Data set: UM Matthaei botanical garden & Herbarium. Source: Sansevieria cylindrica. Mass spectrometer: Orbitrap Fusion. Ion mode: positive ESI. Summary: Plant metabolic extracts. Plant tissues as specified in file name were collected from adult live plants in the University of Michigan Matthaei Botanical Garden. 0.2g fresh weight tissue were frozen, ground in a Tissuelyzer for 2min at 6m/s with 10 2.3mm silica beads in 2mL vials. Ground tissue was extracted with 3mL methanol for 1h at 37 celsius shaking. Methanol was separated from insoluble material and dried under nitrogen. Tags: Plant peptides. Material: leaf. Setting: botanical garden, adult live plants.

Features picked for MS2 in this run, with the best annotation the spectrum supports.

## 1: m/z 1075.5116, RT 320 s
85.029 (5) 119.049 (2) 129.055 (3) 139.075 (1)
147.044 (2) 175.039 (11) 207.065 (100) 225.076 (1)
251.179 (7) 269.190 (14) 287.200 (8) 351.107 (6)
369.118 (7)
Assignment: Unassigned.

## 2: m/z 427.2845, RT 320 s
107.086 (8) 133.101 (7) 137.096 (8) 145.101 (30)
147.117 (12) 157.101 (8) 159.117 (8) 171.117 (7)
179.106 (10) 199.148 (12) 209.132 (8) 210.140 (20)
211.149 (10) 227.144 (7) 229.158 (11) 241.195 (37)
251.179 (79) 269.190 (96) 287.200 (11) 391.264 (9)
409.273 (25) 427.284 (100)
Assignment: Ion formula C27H39O4+; adduct and structure open. Estimated probability 0.99.
Assigned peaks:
  427.284: precursor
  409.273: C27H37O3+ (H2O lost)
  391.264: C27H35O2+ (2 H2O lost)
  287.200: C19H27O2+
  269.190: C19H25O+
  251.179: C19H23+
  241.195: C18H25+
  229.158: C16H21O+
  227.144: C16H19O+
  211.149: C16H19+
  210.140: C16H18+•
  199.148: C15H19+
  179.106: C11H15O2+
  171.117: C13H15+
  159.117: C12H15+
  157.101: C12H13+
  147.117: C11H15+
  145.101: C11H13+
  137.096: C9H13O+
  133.101: C10H13+
  107.086: C8H11+

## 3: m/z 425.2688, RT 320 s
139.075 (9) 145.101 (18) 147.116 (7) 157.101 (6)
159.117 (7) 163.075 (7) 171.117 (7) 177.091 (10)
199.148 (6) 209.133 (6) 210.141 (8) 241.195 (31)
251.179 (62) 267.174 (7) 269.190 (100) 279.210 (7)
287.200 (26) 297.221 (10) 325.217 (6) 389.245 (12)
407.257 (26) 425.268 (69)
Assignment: Ion formula C27H37O4+; adduct and structure open. Estimated probability 0.99.
Assigned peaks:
  425.268: precursor
  407.257: C27H35O3+ (H2O lost)
  325.217: C22H29O2+
  297.221: C21H29O+
  287.200: C19H27O2+
  279.210: C21H27+
  269.190: C19H25O+
  267.174: C19H23O+
  251.179: C19H23+
  241.195: C18H25+
  209.133: C16H17+
  199.148: C15H19+
  177.091: C11H13O2+
  171.117: C13H15+
  163.075: C10H11O2+
  159.117: C12H15+
  157.101: C12H13+
  147.116: C11H15+
  145.101: C11H13+
  139.075: C8H11O2+

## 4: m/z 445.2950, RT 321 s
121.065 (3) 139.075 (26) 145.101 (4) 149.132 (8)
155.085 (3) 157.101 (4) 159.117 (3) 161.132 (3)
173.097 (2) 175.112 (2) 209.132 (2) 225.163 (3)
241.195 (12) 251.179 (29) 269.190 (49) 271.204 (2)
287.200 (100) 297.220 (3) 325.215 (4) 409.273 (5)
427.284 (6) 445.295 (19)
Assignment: Ion formula C27H41O5+; adduct and structure open. Likely class: Steroids and steroid derivatives. Estimated probability 1.00.
Assigned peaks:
  445.295: precursor
  427.284: C27H39O4+ (H2O lost)
  409.273: C27H37O3+ (2 H2O lost)
  287.200: C19H27O2+
  269.190: C19H25O+
  251.179: C19H23+
  241.195: C18H25+
  149.132: C11H17+
  145.101: C11H13+
  139.075: C8H11O2+

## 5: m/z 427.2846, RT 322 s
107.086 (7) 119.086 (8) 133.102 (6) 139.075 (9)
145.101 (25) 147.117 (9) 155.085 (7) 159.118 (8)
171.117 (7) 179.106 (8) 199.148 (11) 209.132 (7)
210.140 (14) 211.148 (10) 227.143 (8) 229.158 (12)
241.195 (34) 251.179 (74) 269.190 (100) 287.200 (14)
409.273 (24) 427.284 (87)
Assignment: Ion formula C27H39O4+; adduct and structure open. Estimated probability 0.99.
Assigned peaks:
  427.284: precursor
  409.273: C27H37O3+ (H2O lost)
  287.200: C19H27O2+
  269.190: C19H25O+
  251.179: C19H23+
  241.195: C18H25+
  229.158: C16H21O+
  227.143: C16H19O+
  211.148: C16H19+
  210.140: C16H18+•
  209.132: C16H17+
  199.148: C15H19+
  179.106: C11H15O2+
  171.117: C13H15+
  159.118: C12H15+
  155.085: C12H11+
  147.117: C11H15+
  145.101: C11H13+
  139.075: C8H11O2+
  133.102: C10H13+
  119.086: C9H11+
  107.086: C8H11+

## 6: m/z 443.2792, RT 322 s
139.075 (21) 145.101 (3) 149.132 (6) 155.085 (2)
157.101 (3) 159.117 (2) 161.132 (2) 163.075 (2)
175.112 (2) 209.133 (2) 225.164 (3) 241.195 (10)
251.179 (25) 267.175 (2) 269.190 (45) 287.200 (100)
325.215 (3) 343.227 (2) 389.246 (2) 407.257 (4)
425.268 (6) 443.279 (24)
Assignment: Ion formula C27H39O5+; adduct and structure open. Estimated probability 1.00.
Assigned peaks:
  443.279: precursor
  425.268: C27H37O4+ (H2O lost)
  407.257: C27H35O3+ (2 H2O lost)
  287.200: C19H27O2+
  269.190: C19H25O+
  251.179: C19H23+
  241.195: C18H25+
  149.132: C11H17+
  139.075: C8H11O2+

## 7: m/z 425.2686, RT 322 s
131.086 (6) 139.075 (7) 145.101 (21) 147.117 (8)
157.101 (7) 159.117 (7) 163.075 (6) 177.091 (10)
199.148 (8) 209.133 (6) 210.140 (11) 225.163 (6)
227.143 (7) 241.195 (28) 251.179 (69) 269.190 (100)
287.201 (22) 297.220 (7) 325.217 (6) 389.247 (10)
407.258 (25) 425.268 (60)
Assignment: Ion formula C27H37O4+; adduct and structure open. Estimated probability 0.99.
Assigned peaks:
  425.268: precursor
  407.258: C27H35O3+ (H2O lost)
  389.247: C27H33O2+ (2 H2O lost)
  325.217: C22H29O2+
  297.220: C21H29O+
  287.201: C19H27O2+
  269.190: C19H25O+
  251.179: C19H23+
  241.195: C18H25+
  227.143: C16H19O+
  225.163: C17H21+
  210.140: C16H18+•
  209.133: C16H17+
  199.148: C15H19+
  177.091: C11H13O2+
  163.075: C10H11O2+
  159.117: C12H15+
  157.101: C12H13+
  147.117: C11H15+
  145.101: C11H13+
  139.075: C8H11O2+
  131.086: C10H11+

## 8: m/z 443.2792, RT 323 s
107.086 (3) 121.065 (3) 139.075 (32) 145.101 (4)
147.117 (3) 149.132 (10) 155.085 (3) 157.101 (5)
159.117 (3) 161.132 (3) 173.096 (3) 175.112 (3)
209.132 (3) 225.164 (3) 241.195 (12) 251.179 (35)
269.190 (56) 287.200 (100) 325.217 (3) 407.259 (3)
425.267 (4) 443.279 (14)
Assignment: Ion formula C27H39O5+; adduct and structure open. Estimated probability 1.00.
Assigned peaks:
  443.279: precursor
  425.267: C27H37O4+ (H2O lost)
  287.200: C19H27O2+
  269.190: C19H25O+
  251.179: C19H23+
  241.195: C18H25+
  157.101: C12H13+
  149.132: C11H17+
  145.101: C11H13+
  139.075: C8H11O2+
